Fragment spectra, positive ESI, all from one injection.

dict(Spectrum="S1", Pepmass=338.3417, Charge="1+", m_z=[55.0550, 57.0707, 69.0706, 71.0862, 81.0704, 83.0862, 85.1017, 95.0860, 97.1017, 107.0858, 109.1015, 111.0809, 111.1172, 114.0915, 121.1015, 123.1169, 132.0809, 135.1169, 149.1325, 303.3049, 321.3157, 338.3417], abundance=[69, 156, 171, 125, 109, 214, 66, 138, 166, 62, 83, 52, 92, 94, 81, 50, 98, 112, 71, 180, 230, 999], ion=["C4H7+", "C4H9+", "C5H9+", "C5H11+", "C6H9+", "C6H11+", "", "C7H11+", "C7H13+", "C8H11+", "C8H13+", "", "C8H15+", "C6H12NO+", "C9H13+", "", "", "C10H15+", "C11H17+ (C11H27NO lost)", "C22H39+ (H2O + NH3 lost)", "C22H41O+ (NH3 lost)", "C22H44NO+ precursor"])
ID: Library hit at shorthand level: FA 22:1 amide | C22H43NO | [M+H]+. Class: fatty acid amide. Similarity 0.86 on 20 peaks. tR 621 s.

dict(Spectrum="S2", Pepmass=254.1433, Charge="1+", m_z=[77.9406, 100.1126, 109.1017, 168.9809, 173.1173, 198.0808, 221.2108, 254.1436], abundance=[24, 97, 35, 21, 22, 999, 167, 979], ion=["", "C6H14N+ (C5H6N4S lost)", "", "", "", "C7H12N5S+ from *Nc1nc(NC2CC2)nc(SC)n1", "", "C11H20N5S+ precursor"])
ID: C11H19N5S, seen as [M+H]+; assigned to Irgarol, CSc1nc(NC2CC2)nc(NC(C)(C)C)n1. Class: Triazines. tR 468 s.
Chance of each structure for C11H19N5S [M+H]+: Irgarol, CSc1nc(NC2CC2)nc(NC(C)(C)C)n1 (0.91); something else (0.09)

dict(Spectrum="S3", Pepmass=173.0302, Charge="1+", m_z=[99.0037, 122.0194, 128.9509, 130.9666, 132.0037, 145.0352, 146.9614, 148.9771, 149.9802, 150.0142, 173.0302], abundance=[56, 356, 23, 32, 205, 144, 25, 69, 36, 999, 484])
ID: Unassigned. tR 519 s.

dict(Spectrum="S4", Pepmass=171.1492, Charge="1+", m_z=[72.0451, 83.0862, 89.0715, 100.1124, 130.1592, 171.1492], abundance=[216, 54, 460, 18, 13, 999], ion=["C3H6NO+ (C6H13N lost)", "C6H11+ (C3H8N2O lost)", "C3H9N2O+ (C6H10 lost)", "", "", "C9H19N2O+ precursor"])
ID: Likely formula C9H18N2O ([M+H]+, ion C9H19N2O+). tR 629 s.
Chance of each structure for C9H18N2O [M+H]+: 3-Cyclohexyl-1,1-dimethylurea, CN(C)C(=O)NC1CCCCC1 (0.28); something else (0.72)

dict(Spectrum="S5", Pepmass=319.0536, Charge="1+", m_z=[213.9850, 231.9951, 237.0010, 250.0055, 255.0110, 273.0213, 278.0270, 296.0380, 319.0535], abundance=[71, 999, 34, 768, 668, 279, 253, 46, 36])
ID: No confident match or formula. tR 428 s.

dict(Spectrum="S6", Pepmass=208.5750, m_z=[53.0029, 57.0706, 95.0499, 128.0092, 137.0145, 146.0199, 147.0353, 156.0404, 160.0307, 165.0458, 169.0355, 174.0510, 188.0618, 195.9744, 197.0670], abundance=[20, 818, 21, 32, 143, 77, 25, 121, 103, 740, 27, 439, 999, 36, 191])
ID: No annotation. tR 533 s.

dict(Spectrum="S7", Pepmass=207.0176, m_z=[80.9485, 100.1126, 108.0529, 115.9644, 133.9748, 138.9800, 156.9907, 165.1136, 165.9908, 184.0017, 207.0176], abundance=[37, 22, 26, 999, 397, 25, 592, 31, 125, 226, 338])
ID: Unknown. tR 592 s.

dict(Spectrum="S8", Pepmass=171.1491, Charge="1+", m_z=[72.0451, 83.0861, 89.0715, 100.1125, 130.1589, 171.1492], abundance=[240, 53, 483, 13, 14, 999], ion=["C3H6NO+ (C6H13N lost)", "C6H11+ (C3H8N2O lost)", "C3H9N2O+ (C6H10 lost)", "", "", "C9H19N2O+ precursor"])
ID: Likely formula C9H18N2O ([M+H]+, ion C9H19N2O+). tR 635 s.
Chance of each structure for C9H18N2O [M+H]+: 3-Cyclohexyl-1,1-dimethylurea, CN(C)C(=O)NC1CCCCC1 (0.28); something else (0.72)

dict(Spectrum="S9", Pepmass=171.1492, Charge="1+", m_z=[55.0550, 72.0451, 83.0861, 89.0715, 148.0181, 171.1492], abundance=[12, 244, 56, 471, 13, 999], ion=["", "C3H6NO+ (C6H13N lost)", "C6H11+ (C3H8N2O lost)", "C3H9N2O+ (C6H10 lost)", "", "C9H19N2O+ precursor"])
ID: Likely formula C9H18N2O ([M+H]+, ion C9H19N2O+). tR 599 s.
Chance of each structure for C9H18N2O [M+H]+: 3-Cyclohexyl-1,1-dimethylurea, CN(C)C(=O)NC1CCCCC1 (0.28); something else (0.72)

dict(Spectrum="S10", Pepmass=171.1491, Charge="1+", m_z=[55.0550, 72.0451, 83.0861, 89.0715, 148.0186, 171.1492], abundance=[14, 220, 55, 440, 15, 999], ion=["", "C3H6NO+ (C6H13N lost)", "C6H11+ (C3H8N2O lost)", "C3H9N2O+ (C6H10 lost)", "", "C9H19N2O+ precursor"])
ID: Likely formula C9H18N2O ([M+H]+, ion C9H19N2O+). tR 605 s.
Chance of each structure for C9H18N2O [M+H]+: 3-Cyclohexyl-1,1-dimethylurea, CN(C)C(=O)NC1CCCCC1 (0.28); something else (0.72)

dict(Spectrum="S11", Pepmass=171.1491, Charge="1+", m_z=[55.0550, 72.0451, 83.0861, 89.0715, 97.0082, 120.0238, 130.0079, 148.0184, 171.1492], abundance=[13, 229, 54, 464, 11, 14, 15, 30, 999], ion=["", "C3H6NO+ (C6H13N lost)", "C6H11+ (C3H8N2O lost)", "C3H9N2O+ (C6H10 lost)", "", "", "", "", "C9H19N2O+ precursor"])
ID: Likely formula C9H18N2O ([M+H]+, ion C9H19N2O+). tR 579 s.
Chance of each structure for C9H18N2O [M+H]+: 3-Cyclohexyl-1,1-dimethylurea, CN(C)C(=O)NC1CCCCC1 (0.25); something else (0.75)

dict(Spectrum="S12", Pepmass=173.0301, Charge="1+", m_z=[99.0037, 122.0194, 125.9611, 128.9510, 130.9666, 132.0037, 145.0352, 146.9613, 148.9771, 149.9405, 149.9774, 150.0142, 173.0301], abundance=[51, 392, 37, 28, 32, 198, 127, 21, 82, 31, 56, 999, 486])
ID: Unknown. tR 513 s.

dict(Spectrum="S13", Pepmass=171.1492, Charge="1+", m_z=[72.0451, 83.0861, 89.0715, 100.1124, 130.1592, 171.1492], abundance=[212, 64, 470, 17, 16, 999], ion=["C3H6NO+ (C6H13N lost)", "C6H11+ (C3H8N2O lost)", "C3H9N2O+ (C6H10 lost)", "", "", "C9H19N2O+ precursor"])
ID: Likely formula C9H18N2O ([M+H]+, ion C9H19N2O+). tR 640 s.
Chance of each structure for C9H18N2O [M+H]+: 3-Cyclohexyl-1,1-dimethylurea, CN(C)C(=O)NC1CCCCC1 (0.28); something else (0.72)

dict(Spectrum="S14", Pepmass=171.1492, Charge="1+", m_z=[55.0549, 72.0451, 83.0861, 89.0715, 97.0080, 120.0237, 130.0080, 148.0185, 171.1492], abundance=[12, 242, 67, 494, 11, 14, 16, 36, 999], ion=["", "C3H6NO+ (C6H13N lost)", "C6H11+ (C3H8N2O lost)", "C3H9N2O+ (C6H10 lost)", "", "", "", "", "C9H19N2O+ precursor"])
ID: Likely formula C9H18N2O ([M+H]+, ion C9H19N2O+). tR 585 s.
Chance of each structure for C9H18N2O [M+H]+: 3-Cyclohexyl-1,1-dimethylurea, CN(C)C(=O)NC1CCCCC1 (0.25); something else (0.75)

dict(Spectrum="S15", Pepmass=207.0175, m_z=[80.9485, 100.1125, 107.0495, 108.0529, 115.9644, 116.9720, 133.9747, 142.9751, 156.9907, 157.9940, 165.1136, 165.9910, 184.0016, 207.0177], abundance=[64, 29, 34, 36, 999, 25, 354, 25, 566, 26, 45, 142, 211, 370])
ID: Not annotated. tR 616 s.

dict(Spectrum="S16", Pepmass=171.1492, Charge="1+", m_z=[72.0451, 83.0861, 88.9531, 89.0715, 97.0081, 120.0239, 130.0080, 143.0398, 147.9895, 148.0186, 171.1492], abundance=[200, 49, 24, 448, 33, 46, 52, 10, 11, 89, 999], ion=["C3H6NO+ (C6H13N lost)", "C6H11+ (C3H8N2O lost)", "", "C3H9N2O+ (C6H10 lost)", "", "", "", "", "", "", "C9H19N2O+ precursor"])
ID: Likely formula C9H18N2O ([M+H]+, ion C9H19N2O+). tR 566 s.
Chance of each structure for C9H18N2O [M+H]+: 3-Cyclohexyl-1,1-dimethylurea, CN(C)C(=O)NC1CCCCC1 (0.25); something else (0.75)

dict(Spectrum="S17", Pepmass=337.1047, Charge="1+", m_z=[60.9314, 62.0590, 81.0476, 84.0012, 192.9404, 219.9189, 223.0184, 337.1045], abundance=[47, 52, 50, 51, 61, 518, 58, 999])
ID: No confident match or formula. tR 568 s.

dict(Spectrum="S18", Pepmass=223.0964, Charge="1+", m_z=[71.9125, 101.0286, 112.9674, 140.9620, 149.0234, 158.9728, 172.0619, 177.0548, 181.9878, 192.0638, 195.0985, 199.9968, 219.9120, 223.0964], abundance=[31, 39, 55, 63, 999, 63, 34, 400, 72, 35, 35, 70, 293, 49], ion=["", "", "", "", "C8H5O3+ (C4H10O lost)", "", "", "C10H9O3+ (C2H6O lost)", "", "", "", "", "", "C12H15O4+ precursor"])
ID: C12H14O4, seen as [M+H]+; assigned to Diethyl phthalate, CCOC(=O)c1ccccc1C(=O)OCC. Class: Benzene and substituted derivatives. tR 542 s.
Chance of each structure for C12H14O4 [M+H]+: Diethyl phthalate, CCOC(=O)c1ccccc1C(=O)OCC (0.92); something else (0.08)

dict(Spectrum="S19", Pepmass=171.1492, Charge="1+", m_z=[55.0550, 72.0451, 83.0862, 89.0715, 100.1126, 130.1592, 171.1493], abundance=[15, 225, 51, 447, 13, 16, 999], ion=["", "C3H6NO+ (C6H13N lost)", "C6H11+ (C3H8N2O lost)", "C3H9N2O+ (C6H10 lost)", "", "", "C9H19N2O+ precursor"])
ID: Likely formula C9H18N2O ([M+H]+, ion C9H19N2O+). tR 622 s.
Chance of each structure for C9H18N2O [M+H]+: 3-Cyclohexyl-1,1-dimethylurea, CN(C)C(=O)NC1CCCCC1 (0.28); something else (0.72)

dict(Spectrum="S20", Pepmass=512.4159, Charge="1+", m_z=[87.0448, 89.0603, 105.0704, 130.0864, 133.0860, 177.1122, 221.1386, 239.1488, 256.2635, 283.1747, 283.2629, 327.2013, 406.2182, 512.4151], abundance=[35, 999, 37, 88, 836, 250, 32, 58, 60, 51, 29, 800, 25, 38], ion=["", "C4H9O2+", "", "", "C6H13O3+", "C8H17O4+", "", "C10H23O6+", "C16H34NO+", "", "", "", "", "C26H58NO8+ precursor"])
ID: Likely formula C26H54O8 ([M+NH4]+, ion C26H58NO8+). Class: Organooxygen compounds. tR 640 s.
Chance of each structure for C26H54O8 [M+NH4]+: Dodecylheptaglycol, CCCCCCCCCCCCOCCOCCOCCOCCOCCOCCOCCO (0.30); CCCCCCCCCCC(C)OCCOCCOCCOCCOCCOCCOCCO (in silico) (0.05); something else (0.65)

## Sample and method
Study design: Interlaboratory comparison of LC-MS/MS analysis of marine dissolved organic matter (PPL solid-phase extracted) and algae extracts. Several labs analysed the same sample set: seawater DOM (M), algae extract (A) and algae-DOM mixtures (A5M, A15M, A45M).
Method: laboratory 8
Run type: blank
Study: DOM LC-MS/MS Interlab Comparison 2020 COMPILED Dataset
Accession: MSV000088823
